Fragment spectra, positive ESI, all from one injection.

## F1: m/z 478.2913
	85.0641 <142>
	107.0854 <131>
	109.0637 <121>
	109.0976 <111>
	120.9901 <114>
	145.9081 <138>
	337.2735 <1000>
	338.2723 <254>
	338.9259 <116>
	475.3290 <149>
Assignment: Lipid: LPE 18:2 (C23H44NO7P, [M+H]+). It comes off at 375 s.
Annotated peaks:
- 338.2723 C20H36NO3+
- 337.2735 C21H37O3+
- 109.0637 C7H9O+
- 107.0854 C8H11+
- 85.0641 C5H9O+

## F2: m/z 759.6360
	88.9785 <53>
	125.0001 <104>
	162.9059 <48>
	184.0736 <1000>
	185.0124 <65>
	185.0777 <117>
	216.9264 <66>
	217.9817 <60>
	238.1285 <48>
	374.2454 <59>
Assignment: Lipid: SM 38:1;O2 (C43H87N2O6P, [M+H]+). It comes off at 543 s.
Annotated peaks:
- 185.0124 C6H6N2O3P+
- 184.0736 C5H15NO4P+
- 125.0001 C2H6O4P+

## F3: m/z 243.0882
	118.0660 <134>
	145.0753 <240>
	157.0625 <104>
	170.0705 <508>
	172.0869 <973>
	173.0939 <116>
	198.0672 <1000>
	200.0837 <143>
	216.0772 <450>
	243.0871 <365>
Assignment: Formula C12H10N4O2, ion [M+H]+. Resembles lumichrome (Cc1cc2nc3nc(O)nc(O)c3nc2cc1C) but not peak for peak; possibly an isomer. Class: Organoheterocyclic compounds > Pteridines and derivatives. It comes off at 222 s.
Annotated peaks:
- 243.0871 C12H11N4O2+ (precursor)
- 216.0772 C11H10N3O2+ loss of HCN
- 200.0837 C11H10N3O+ loss of HNCO
- 198.0672 C11H8N3O+ loss of CH3NO
- 172.0869 C10H10N3+ loss of C2HNO2
- 170.0705 C10H8N3+ loss of C2H3NO2
- 145.0753 C9H9N2+ loss of C3H2N2O2
- 118.0660 C8H8N+

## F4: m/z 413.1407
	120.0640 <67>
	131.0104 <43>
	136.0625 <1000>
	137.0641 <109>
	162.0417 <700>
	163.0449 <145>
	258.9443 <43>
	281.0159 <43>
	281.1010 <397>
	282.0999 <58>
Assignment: Level 3: C15H20N6O8 | [M+H]+ | N6-Threonylcarbamoyladenosine or isomer | CC(O)C(NC(=O)Nc1ncnc2c1ncn2C1OC(CO)C(O)C1O)C(=O)O. Compound class: Purine nucleosides. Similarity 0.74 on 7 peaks. It comes off at 152 s.
Annotated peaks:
- 281.1010 C10H13N6O4+
- 136.0625 C5H6N5+

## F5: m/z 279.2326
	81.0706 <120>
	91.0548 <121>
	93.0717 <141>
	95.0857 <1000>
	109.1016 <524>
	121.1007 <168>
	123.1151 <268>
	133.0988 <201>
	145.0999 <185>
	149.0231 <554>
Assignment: Composition C18H31O2+; not identified further. Class: Fatty Acyls. It comes off at 473 s.
Annotated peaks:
- 145.0999 C11H13+
- 121.1007 C9H13+
- 109.1016 C8H13+
- 95.0857 C7H11+
- 93.0717 C7H9+
- 91.0548 C7H7+
- 81.0706 C6H9+

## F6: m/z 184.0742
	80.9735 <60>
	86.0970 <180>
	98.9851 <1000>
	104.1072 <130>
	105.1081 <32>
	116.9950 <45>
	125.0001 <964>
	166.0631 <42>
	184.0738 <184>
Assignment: Tentative: Phosphocholine (C5H14NO4P, [M+H]+), C[N+](C)(C)CCOP(=O)([O-])O, or a close isomer. Belongs to Organonitrogen compounds. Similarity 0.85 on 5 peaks. It comes off at 19 s.
Annotated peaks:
- 184.0738 C5H15NO4P+ (precursor)
- 166.0631 C5H13NO3P+ loss of H2O
- 125.0001 C2H6O4P+ loss of C3H9N
- 104.1072 C5H14NO+ loss of HPO3
- 98.9851 H4O4P+ loss of C5H11N
- 86.0970 C5H12N+ loss of H3PO4
- 80.9735 H2O3P+

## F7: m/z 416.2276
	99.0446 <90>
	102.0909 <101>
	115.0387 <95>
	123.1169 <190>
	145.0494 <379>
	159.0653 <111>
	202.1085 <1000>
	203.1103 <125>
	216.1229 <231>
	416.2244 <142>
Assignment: Ion C20H34NO8+, likely [M+H]+ of C20H33NO8; structure open. It comes off at 186 s.
Chance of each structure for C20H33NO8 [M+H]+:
- COC(=O)CCC(=O)OC1CC(C)(C)N(CCOC(=O)CCC(=O)O)C(C)(C)C1 (in silico) (0.21)
- not listed (0.79)
Annotated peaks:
- 416.2244 C20H34NO8+ (precursor)
- 216.1229 C10H18NO4+
- 202.1085 C9H16NO4+
- 159.0653 C7H11O4+
- 145.0494 C6H9O4+
- 123.1169 C9H15+
- 115.0387 C5H7O3+
- 102.0909 C5H12NO+
- 99.0446 C5H7O2+

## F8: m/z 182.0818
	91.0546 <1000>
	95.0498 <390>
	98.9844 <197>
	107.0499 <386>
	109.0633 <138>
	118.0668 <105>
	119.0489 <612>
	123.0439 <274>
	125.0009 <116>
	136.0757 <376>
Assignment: Level 3: C9H11NO3 | [M+H]+ | Tyrosine or isomer | NC(Cc1ccc(O)cc1)C(=O)O. Compound class: Organic acids and derivatives / Carboxylic acids and derivatives. It comes off at 25 s.
Annotated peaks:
- 136.0757 C8H10NO+ loss of CH2O2
- 123.0439 C7H7O2+ loss of C2H5NO
- 119.0489 C8H7O+ loss of CH5NO2
- 107.0499 C7H7O+ loss of C2H5NO2
- 95.0498 C6H7O+ loss of C3H5NO2
- 91.0546 C7H7+ loss of C2H5NO3

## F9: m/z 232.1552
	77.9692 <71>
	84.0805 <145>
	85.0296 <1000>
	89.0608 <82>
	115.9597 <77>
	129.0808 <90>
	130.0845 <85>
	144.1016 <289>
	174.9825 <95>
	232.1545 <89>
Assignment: Composition C11H22NO4+; not identified further. It comes off at 50 s.
Annotated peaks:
- 232.1545 C11H22NO4+ (precursor)
- 144.1016 C7H14NO2+ loss of C4H8O2
- 89.0608 C4H9O2+
- 85.0296 C4H5O2+
- 84.0805 C5H10N+

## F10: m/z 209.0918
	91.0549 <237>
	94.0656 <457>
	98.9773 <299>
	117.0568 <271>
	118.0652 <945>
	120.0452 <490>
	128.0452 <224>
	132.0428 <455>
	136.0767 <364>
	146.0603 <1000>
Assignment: Ion C10H13N2O3+, likely [M+H]+ of C10H12N2O3; structure open. It comes off at 37 s.
Chance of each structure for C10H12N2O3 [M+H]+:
- Kynurenine, Nc1ccccc1C(=O)CC(N)C(=O)O (0.38)
- not listed (0.62)
Annotated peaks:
- 146.0603 C9H8NO+ loss of CH5NO2
- 136.0767 C8H10NO+ loss of C2H3NO2
- 120.0452 C7H6NO+ loss of C3H7NO2
- 118.0652 C8H8N+ loss of C2H5NO3
- 94.0656 C6H8N+
- 91.0549 C7H7+

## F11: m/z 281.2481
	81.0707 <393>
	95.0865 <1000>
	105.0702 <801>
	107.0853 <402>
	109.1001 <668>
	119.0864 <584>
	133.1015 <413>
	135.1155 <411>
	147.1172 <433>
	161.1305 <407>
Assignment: Composition C18H33O2+; not identified further. Class: Fatty Acyls. It comes off at 497 s.
Annotated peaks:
- 147.1172 C11H15+
- 135.1155 C10H15+
- 133.1015 C10H13+
- 119.0864 C9H11+
- 109.1001 C8H13+
- 107.0853 C8H11+
- 105.0702 C8H9+
- 95.0865 C7H11+
- 81.0707 C6H9+

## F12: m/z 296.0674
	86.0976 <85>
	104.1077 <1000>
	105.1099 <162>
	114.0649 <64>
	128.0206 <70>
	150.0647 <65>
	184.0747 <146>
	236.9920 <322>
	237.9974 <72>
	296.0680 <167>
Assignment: C8H20NO6P, seen as [M+K]+; assigned to Glycero-3-phosphocholine, C[N+](C)(C)CCOP(=O)([O-])OCC(O)CO. Class: Glycerophospholipids. It comes off at 17 s.
Chance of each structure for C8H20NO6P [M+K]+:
- Glycero-3-phosphocholine, C[N+](C)(C)CCOP(=O)([O-])OCC(O)CO (0.91)
- not listed (0.09)
Annotated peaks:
- 296.0680 C8H20KNO6P+ (precursor)
- 236.9920 C5H11KO6P+ loss of C3H9N
- 104.1077 C5H14NO+ choline
- 86.0976 C5H12N+

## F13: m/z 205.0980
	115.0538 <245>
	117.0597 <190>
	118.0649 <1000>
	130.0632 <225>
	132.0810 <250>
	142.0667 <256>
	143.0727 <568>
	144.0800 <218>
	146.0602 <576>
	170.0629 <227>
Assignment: Formula C11H12N2O2, ion [M+H]+. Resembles Tryptophan (NC(Cc1c[nH]c2ccccc12)C(=O)O) but not peak for peak; possibly an isomer. Class: Organoheterocyclic compounds > Indoles and derivatives. It comes off at 70 s.
Annotated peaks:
- 146.0602 C9H8NO+ loss of C2H5NO
- 144.0800 C10H10N+ loss of CH3NO2
- 142.0667 C10H8N+ loss of CH5NO2
- 132.0810 C9H10N+ loss of C2H3NO2
- 118.0649 C8H8N+ loss of C3H5NO2
- 115.0538 C9H7+ loss of C2H6N2O2

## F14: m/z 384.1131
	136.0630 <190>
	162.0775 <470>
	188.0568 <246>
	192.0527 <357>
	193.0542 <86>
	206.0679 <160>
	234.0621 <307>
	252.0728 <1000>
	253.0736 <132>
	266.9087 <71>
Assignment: Tentative: S-N6-succinyladenosine (C14H17N5O8, [M+H]+), O=C(O)C(CC(=O)O)Nc1ncnc2c1ncn2C1OC(CO)C(O)C1O, or a close isomer. Class: Nucleosides, nucleotides, and analogues / Purine nucleosides. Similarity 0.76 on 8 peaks. It comes off at 52 s.
Annotated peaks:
- 252.0728 C9H10N5O4+
- 136.0630 C5H6N5+

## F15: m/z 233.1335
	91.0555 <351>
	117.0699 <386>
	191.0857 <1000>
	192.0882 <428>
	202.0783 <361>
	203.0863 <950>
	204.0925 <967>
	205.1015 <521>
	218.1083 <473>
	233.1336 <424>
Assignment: Composition C18H17+; not identified further. Class: Dibenzocycloheptenes. It comes off at 284 s.
Annotated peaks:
- 233.1336 C18H17+ (precursor)
- 205.1015 C16H13+ loss of C2H4
- 203.0863 C16H11+ loss of C2H6
- 191.0857 C15H11+ loss of C3H6
- 117.0699 C9H9+
- 91.0555 C7H7+

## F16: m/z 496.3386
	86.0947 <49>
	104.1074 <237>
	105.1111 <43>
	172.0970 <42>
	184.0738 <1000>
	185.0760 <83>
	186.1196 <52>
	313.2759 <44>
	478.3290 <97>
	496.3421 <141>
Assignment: Lipid: LPC 16:0 (C24H50NO7P, [M+H]+). It comes off at 398 s.
Annotated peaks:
- 496.3421 C24H51NO7P+ (precursor)
- 478.3290 C24H49NO6P+ loss of H2O
- 313.2759 C19H37O3+
- 184.0738 C5H15NO4P+
- 172.0970 C8H14NO3+
- 104.1074 C5H14NO+

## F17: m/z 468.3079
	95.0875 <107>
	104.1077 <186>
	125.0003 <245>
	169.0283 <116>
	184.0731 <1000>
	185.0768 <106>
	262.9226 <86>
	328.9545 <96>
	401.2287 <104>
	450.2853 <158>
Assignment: Fragments are those of a lysophosphatidylcholine. Mass fits LPC 14:0, C22H46NO7P, as [M+H]+. It comes off at 361 s.
Annotated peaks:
- 184.0731 C5H15NO4P+
- 125.0003 C2H6O4P+
- 104.1077 C5H14NO+

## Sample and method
Organism or sample type: Homo sapiens
MS platform: maXis
Method: RPLC positive mode, maXis impact HD
Material: breast milk
Project: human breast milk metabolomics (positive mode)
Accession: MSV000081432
